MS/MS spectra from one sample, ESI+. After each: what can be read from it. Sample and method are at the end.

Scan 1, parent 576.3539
576.3502 100 precursor
462.2891 8
461.2884 25
439.2911 6 C22H39N4O5+ loss of C6H7N3O
386.1228 4
383.8917 5
327.2104 13
326.2040 54 C11H28N5O6+
252.1555 5
251.1523 60 C14H21NO3+•
229.1550 6 C11H21N2O3+
224.1608 11
223.1553 55 C11H19N4O+
212.1508 9
211.1478 32 C16H19+
206.1263 9
197.1322 5 C15H17+
183.1501 42 C10H19N2O+
178.1329 30
116.0703 16 C5H10NO2+
110.0707 48 C5H8N3+
93.0448 7 C5H5N2+
Result: C28H46N7O6+; most likely C28H45N7O6 as [M+H]+. No structure assigned. tR 11.2 min.
Chance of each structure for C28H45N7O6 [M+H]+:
- CC(C)CC(NC(=O)C1CCCN1C(=O)C(CC(C)C)NC(=O)C(N)Cc1cnc[nH]1)C(=O)N1CCCC1C(=O)O, p=0.13
- CCC(C)C(NC(=O)C1CCCN1C(=O)C(NC(=O)C(N)Cc1cnc[nH]1)C(C)CC)C(=O)N1CCCC1C(=O)O (in silico), p=0.04
- CCC(C)C(NC(=O)C(N)Cc1cnc[nH]1)C(=O)N1CCCC1C(=O)NC(CC(C)C)C(=O)N1CCCC1C(=O)O (in silico), p=0.03
- other, p=0.80

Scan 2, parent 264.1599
167.0895 6
166.0862 100 C9H12NO2+ (*NC(Cc1ccccc1)C(=O)O)
149.0590 5 C9H9O2+ (*C(Cc1ccccc1)C(=O)O)
121.0853 4
120.0806 92 C8H10N+ phenylalanine immonium
99.0810 18 C6H11O+ (*C(=O)CCCCC)
Result: Phe-C6:0, C15H21NO3, [M+H]+, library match (level 2). SMILES CCCCCC(=O)NC(Cc1ccccc1)C(=O)O. tR 3.3 min.

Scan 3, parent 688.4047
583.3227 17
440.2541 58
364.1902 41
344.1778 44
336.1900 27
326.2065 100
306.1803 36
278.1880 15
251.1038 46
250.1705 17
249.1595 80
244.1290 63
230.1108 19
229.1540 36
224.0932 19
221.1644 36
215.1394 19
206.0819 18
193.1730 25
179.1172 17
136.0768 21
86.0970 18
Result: No confident match or formula. tR 3.2 min.

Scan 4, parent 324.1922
324.1919 100 precursor
278.1863 3 C15H24N3O2+ loss of CH2O2
225.1203 2
208.1170 3
207.1134 34 C11H15N2O2+ loss of C5H11NO2
181.1316 2
180.1215 4
179.1174 40 C10H15N2O+ loss of C6H11NO3
179.0818 1
178.0734 7 C9H10N2O2+•
167.1172 4 C9H15N2O+ loss of C7H11NO3
164.0950 2
152.0960 2
151.1229 13 C9H15N2+ loss of C7H11NO4
151.0862 7 C8H11N2O+ loss of C8H15NO3
150.0785 8 C8H10N2O+•
138.0780 3
137.0707 14 C7H9N2O+ loss of C9H17NO3
123.0917 2 C7H11N2+
121.0749 4
120.0802 2
83.0598 1
Result: C16H26N3O4+; most likely C16H25N3O4 as [M+H]+. No structure assigned. Class: Carboxylic acids and derivatives. tR 3.0 min.

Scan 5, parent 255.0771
255.0761 68 precursor
237.0671 6
228.0837 11
227.0820 100 C13H11N2O2+ loss of CO
210.0742 4
209.0713 32 C13H9N2O+ loss of CH2O2
182.0778 7
181.0760 80 C12H9N2+ loss of C2H2O3
154.0663 22
128.0508 3
Result: C14H11N2O3+; most likely C14H10N2O3 as [M+H]+. No structure assigned. tR 3.2 min.
Chance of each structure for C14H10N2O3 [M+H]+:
- 9H-Pyrido(3,4-b)indole-3-carboxylic acid, 1-acetyl-, CC(=O)c1nc(C(=O)O)cc2c1[nH]c1ccccc12, p=0.15
- O=C(O)c1cc2c([nH]c3ccccc32)c(C=CO)n1 (in silico), p=0.10
- other, p=0.75

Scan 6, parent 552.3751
552.3752 87 precursor
439.2894 9
421.2873 3
365.2173 3
343.2447 3
342.2401 13
325.2316 7
324.2267 32
230.1575 13
230.1131 11 C9H16N3O4+
229.1546 100 C11H21N2O3+
212.1484 5
211.1448 48 C11H19N2O2+
183.1489 30 C10H19N2O+
86.0965 28 C5H12N+
Result: C28H50N5O6+; most likely C28H49N5O6 as [M+H]+. No structure assigned. tR 2.8 min.
Chance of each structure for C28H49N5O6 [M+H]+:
- CC(C)CC(N)C(=O)N1CCCC1C(=O)NC(CC(C)C)C(=O)N1CCCC1C(=O)NC(CC(C)C)C(=O)O, p=0.33
- CCC(C)C(N)C(=O)N1CCCC1C(=O)NC(C(=O)N1CCCC1C(=O)NC(C(=O)O)C(C)CC)C(C)CC (in silico), p=0.10
- other, p=0.57

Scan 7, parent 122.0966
122.0941 19
107.0586 3
107.0163 3
106.0705 6
105.0700 100 C8H9+ loss of NH3
Result: Composition C8H12N+; not identified further. Class: Benzene and substituted derivatives. tR 3.9 min.

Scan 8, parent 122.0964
122.0960 13 precursor
118.9332 4
106.0725 4
105.0694 100 C8H9+ loss of NH3
105.0101 4
103.0548 7
81.0093 5
79.0533 5 C6H7+ loss of C2H5N
Result: Composition C8H12N+; not identified further. tR 3.3 min.

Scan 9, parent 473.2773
473.2800 9 precursor
376.2241 11 C20H30N3O4+ loss of C5H7NO
263.1411 3
245.1296 12 C14H17N2O2+
230.1589 12
229.1554 100 C11H21N2O3+
217.1346 20 C13H17N2O+
183.1483 5
120.0803 8 C8H10N+
86.0970 3
Result: C25H37N4O5+; most likely C25H36N4O5 as [M+H]+. No structure assigned. tR 2.6 min.
Chance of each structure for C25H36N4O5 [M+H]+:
- CCC(C)C(NC(=O)C1CCCN1C(=O)C(Cc1ccccc1)NC(=O)C1CCCN1)C(=O)O (in silico), p=0.19
- CC(C)CC(NC(=O)C1CCCN1C(=O)C(Cc1ccccc1)NC(=O)C1CCCN1)C(=O)O (in silico), p=0.03
- other, p=0.78

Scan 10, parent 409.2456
227.1752 6 C12H23N2O2+ loss of C8H10N2O3
215.1405 18
199.1807 14 C11H23N2O+
196.1167 8
195.1133 100 C10H15N2O2+
168.1209 4
167.1180 47 C9H15N2O+
140.1275 5
139.1230 70 C8H15N2+
86.0962 19 C5H12N+
83.0599 17 C4H7N2+
Result: C20H33N4O5+; most likely C20H32N4O5 as [M+H]+. No structure assigned. Class: Carboxylic acids and derivatives. tR 2.4 min.
Chance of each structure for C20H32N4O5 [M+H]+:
- CC(C)C(NC(=O)C1CCCN1C(=O)C1CCCN1C(=O)C1CCCN1)C(=O)O (in silico), p=0.07
- CC(C)C(NC(=O)C1CCCN1C(=O)C1CCCN1)C(=O)N1CCCC1C(=O)O (in silico), p=0.05
- other, p=0.88

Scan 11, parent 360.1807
360.1813 100
342.1668 10
324.1584 18 C20H22NO3+ loss of 2 H2O
314.1762 23 C19H24NO3+ loss of CH2O2
301.1666 16 C18H23NO3+•
300.1589 86 C18H22NO3+ loss of C2H4O2
296.1663 20
283.1498 13
282.1494 54 C18H20NO2+ loss of C2H6O3
271.1549 11
270.1501 72 C17H20NO2+ loss of C3H6O3
258.1486 23 C16H20NO2+ loss of C4H6O3
244.1299 9
224.1441 9 C16H18N+ loss of C4H8O5
194.0970 11 C14H12N+ loss of C6H14O5
185.0853 9
180.0797 10
168.0796 21
156.0811 29 C11H10N+
155.0725 15 C11H9N+•
116.0702 13 C5H10NO2+
103.0376 20
Result: C20H26NO5+; most likely C20H25NO5 as [M+H]+. No structure assigned. tR 3.2 min.

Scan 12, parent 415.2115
343.1384 4
289.1235 4
289.0588 4
277.0653 3
268.1337 4
266.1261 4
222.1794 4
213.1248 3
193.9978 4
170.0542 5
169.0442 4
161.1118 3
135.0797 25 C9H11O+
120.0873 14
119.0849 100 C9H11+
113.0722 3
112.0423 5
107.0841 5
107.0686 4
92.0566 4
86.0959 7
84.0887 4
Result: Composition C24H31O6+; not identified further. tR 4.1 min.

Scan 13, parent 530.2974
530.2976 13 precursor
399.2046 5
376.2239 8 C20H30N3O4+ loss of C7H10N2O2
303.1533 3
302.1502 11 C16H20N3O3+
284.1404 3
274.1544 4
230.1577 13
229.1549 100 C11H21N2O3+
155.0815 25 C7H11N2O2+
127.0867 27 C6H11N2O+
120.0801 8 C8H10N+
Result: C27H40N5O6+; most likely C27H39N5O6 as [M+H]+. No structure assigned. Class: Polypeptides. tR 2.7 min.
Chance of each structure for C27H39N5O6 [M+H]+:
- CCC(C)C(NC(=O)C1CCCN1C(=O)C(Cc1ccccc1)NC(=O)C1CCCN1C(=O)CN)C(=O)O, p=0.49
- CC(C)CC(NC(=O)C1CCCN1C(=O)C(Cc1ccccc1)NC(=O)C1CCCN1C(=O)CN)C(=O)O, p=0.21
- other, p=0.30

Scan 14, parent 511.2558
380.1599 7 C21H22N3O4+ loss of C6H13NO2
284.1129 9
283.1087 43 C16H15N2O3+
256.1165 20
255.1125 100 C15H15N2O2+
229.1555 18 C11H21N2O3+
228.1212 7
227.1183 47 C14H15N2O+
130.0648 29 C9H8N+
Result: C27H35N4O6+; most likely C27H34N4O6 as [M+H]+. No structure assigned. tR 3.0 min.

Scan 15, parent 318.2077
300.1694 12
293.0490 10
279.1464 11
272.1996 10
272.0980 9
271.0958 10
261.1201 11
253.0397 10
232.0420 8
170.0621 10
167.0928 22
166.0863 100 C9H12NO2+ loss of C10H16O
166.0518 11
160.0887 8
135.1189 25
133.1013 9 C10H13+ loss of C9H15NO3
121.0788 10
120.0800 90 C8H10N+ loss of C11H18O3
117.0362 9
97.0597 8
93.0688 8
74.9307 9
Result: Composition C19H28NO3+; not identified further. Class: Carboxylic acids and derivatives. tR 4.2 min.

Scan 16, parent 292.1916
167.0897 12
166.0871 88 C9H12NO2+ (*NC(Cc1ccccc1)C(=O)O)
127.1116 11 C8H15O+ (*C(=O)CCCCCCC)
121.0846 11
120.0811 100 C8H10N+ phenylalanine immonium
Result: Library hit: Phe-C8:0; C17H25NO3; [M+H]+; CCCCCCCC(=O)NC(Cc1ccccc1)C(=O)O. No standard was run, so an isomer is possible. tR 3.9 min.

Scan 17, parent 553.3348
553.3354 100 precursor
441.2520 5
440.2506 17 C20H34N5O6+ loss of C6H11NO
343.1972 14 C15H27N4O5+
326.1749 6
325.1862 24 C15H25N4O4+
309.1440 9 C15H21N2O5+
245.1171 8 C15H17O3+
244.1308 14
239.1407 5
230.1581 5
230.1154 26
229.1548 41 C11H21N2O3+
212.1025 17 C9H14N3O3+
211.1447 12 C11H19N2O2+
195.0771 4 C9H11N2O3+
184.1093 5
183.1492 7 C10H19N2O+
167.0809 9 C8H11N2O2+
147.0779 5
116.0705 6 C5H10NO2+
86.0963 8 C5H12N+
Result: C26H45N6O7+; most likely C26H44N6O7 as [M+H]+. No structure assigned. tR 2.5 min.

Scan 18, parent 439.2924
439.2917 75 precursor
327.2112 6
326.2081 41 C16H28N3O4+ loss of C6H11NO
325.2321 8
324.2293 60 C17H30N3O3+ loss of C5H9NO2
296.2352 3
230.1573 4
229.1554 37 C11H21N2O3+
212.1479 10
211.1445 100 C11H19N2O2+
184.1527 5
183.1498 51 C10H19N2O+
126.0554 4 C6H8NO2+
116.0707 20 C5H10NO2+
98.0601 5 C5H8NO+
86.0964 37 C5H12N+
Result: C22H39N4O5+; most likely C22H38N4O5 as [M+H]+. No structure assigned. Class: Polypeptides. tR 2.6 min.
Chance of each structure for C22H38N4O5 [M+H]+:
- CC(C)CC(N)C(=O)N1CCCC1C(=O)NC(CC(C)C)C(=O)N1CCCC1C(=O)O (in silico), p=0.07
- CCC(C)C(N)C(=O)N1CCCC1C(=O)NC(CC(C)C)C(=O)N1CCCC1C(=O)O (in silico), p=0.04
- CCC(C)C(NC(=O)C1CCCN1C(=O)C(N)CC(C)C)C(=O)N1CCCC1C(=O)O (in silico), p=0.03
- other, p=0.86

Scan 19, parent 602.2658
487.2020 23 C24H31N4O5S+ loss of C5H9NO2
460.2084 12
459.2064 35 C23H31N4O4S+ loss of C6H9NO3
365.2231 10
361.1951 22
360.1930 85 C19H26N3O4+
344.1836 9
340.1346 65
263.1395 20 C14H19N2O3+
246.1333 12
245.1292 53 C14H17N2O2+
230.1152 12
229.1567 18 C14H19N3+•
218.1364 12
217.1335 100 C13H17N2O+
167.0831 32
160.0508 17 C8H6N3O+
144.1017 16 C7H14NO2+
136.0760 10 C8H10NO+
120.0806 36 C8H10N+
116.0702 48 C5H10NO2+
86.0954 12
Result: C29H40N5O7S+; most likely C29H39N5O7S as [M+H]+. No structure assigned. tR 2.8 min.
Chance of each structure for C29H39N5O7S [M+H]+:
- CSCCC(NC(=O)C1CCC(=O)N1)C(=O)N1CCCC1C(=O)NC(Cc1ccccc1)C(=O)N1CCCC1C(=O)O (in silico), p=0.21
- other, p=0.79

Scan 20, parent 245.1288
245.1291 100 precursor
218.1400 2
217.1345 12 C13H17N2O+ loss of CO
172.1128 8 C12H14N+ loss of C2H3NO2
155.0772 4
154.0740 46 C7H10N2O2+•
153.0671 6
148.0761 3 C9H10NO+ loss of C5H7NO
137.0701 3 C7H9N2O+ loss of C7H8O
131.0477 3
126.0792 3
121.0840 4
120.0802 39 C8H10N+ loss of C6H7NO2
112.0272 2
103.0536 2
98.0594 5 C5H8NO+ loss of C9H9NO
Result: Composition C14H17N2O2+; not identified further. tR 2.5 min.

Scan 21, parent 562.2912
562.2939 3 precursor
360.1962 14 C16H30N3O4S+
316.1331 10 C13H22N3O4S+
230.1582 12
229.1556 100 C11H21N2O3+
203.1029 8 C8H15N2O4+
185.0925 11 C8H13N2O3+
175.1082 6 C7H15N2O3+
141.0656 4
130.0864 8 C6H12NO2+
104.0526 12 C4H10NS+
Result: C24H44N5O8S+; most likely C24H43N5O8S as [M+H]+. No structure assigned. tR 2.5 min.

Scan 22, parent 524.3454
524.3447 8 precursor
425.2774 7
410.2863 6
409.2825 25
381.2859 10 C20H37N4O3+ loss of C6H9NO3
326.2066 5 C16H28N3O4+ loss of C10H18N2O2
313.1955 16
312.1929 90 C15H26N3O4+
311.2168 9
310.2132 41 C16H28N3O3+
229.1538 4
215.1393 8 C10H19N2O3+
213.1599 24 C11H21N2O2+
211.1451 3
198.1315 10
197.1289 100 C10H17N2O2+
185.1658 23 C10H21N2O+
183.1496 4
170.1372 8
169.1339 72 C9H17N2O+
116.0703 28 C5H10NO2+
86.0964 16 C5H12N+
Result: C26H46N5O6+; most likely C26H45N5O6 as [M+H]+. No structure assigned. tR 2.6 min.
Chance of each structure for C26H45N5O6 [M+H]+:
- CC(C)CC(NC(=O)C(N)C(C)C)C(=O)N1CCCC1C(=O)NC(C(=O)N1CCCC1C(=O)O)C(C)C, p=0.45
- CCC(C)C(NC(=O)C(N)C(C)C)C(=O)N1CCCC1C(=O)NC(C(=O)N1CCCC1C(=O)O)C(C)C (in silico), p=0.05
- other, p=0.50

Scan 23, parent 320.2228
167.0898 10
166.0865 100 C9H12NO2+ (*NC(Cc1ccccc1)C(=O)O)
155.1420 6
120.0803 94 C8H10N+ phenylalanine immonium
Result: [M+H]+, C19H29NO3, CCCCCCCCCC(=O)NC(Cc1ccccc1)C(=O)O, Phe-C10:0 [level 2]. tR 4.6 min.

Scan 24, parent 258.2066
212.2015 8 C13H26NO+ loss of CH2O2
133.1044 7
132.1022 100 C6H14NO2+ loss of C8H14O
127.1119 21 C8H15O+ loss of C6H13NO2
86.0965 54 C5H12N+ loss of C9H16O3
Result: C14H28NO3+; most likely C14H27NO3 as [M+H]+. No structure assigned. Class: Carboxylic acids and derivatives. tR 3.8 min.
Chance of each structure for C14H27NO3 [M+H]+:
- Leu-C8:0, CCCCCCCC(=O)NC(CC(C)C)C(=O)O, p=0.14
- 3-methyl-2-(octanoylamino)pentanoic acid, CCCCCCCC(=O)NC(C(=O)O)C(C)CC (in silico), p=0.06
- other, p=0.80

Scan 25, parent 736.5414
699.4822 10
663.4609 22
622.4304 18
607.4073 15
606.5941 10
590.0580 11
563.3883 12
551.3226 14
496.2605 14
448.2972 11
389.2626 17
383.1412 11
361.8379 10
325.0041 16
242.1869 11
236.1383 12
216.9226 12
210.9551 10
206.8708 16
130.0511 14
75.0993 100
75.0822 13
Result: No confident match or formula. tR 9.9 min.

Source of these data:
Species named by the depositors: Escherichia coli
Instrument: maXis 4G
Material: culture supernatant
Medium: tryptic soy broth
Extract: solid-phase extraction, methanol eluate
Dataset: AMG Bloom Attack
Tags: bacteria, cultures, bloom
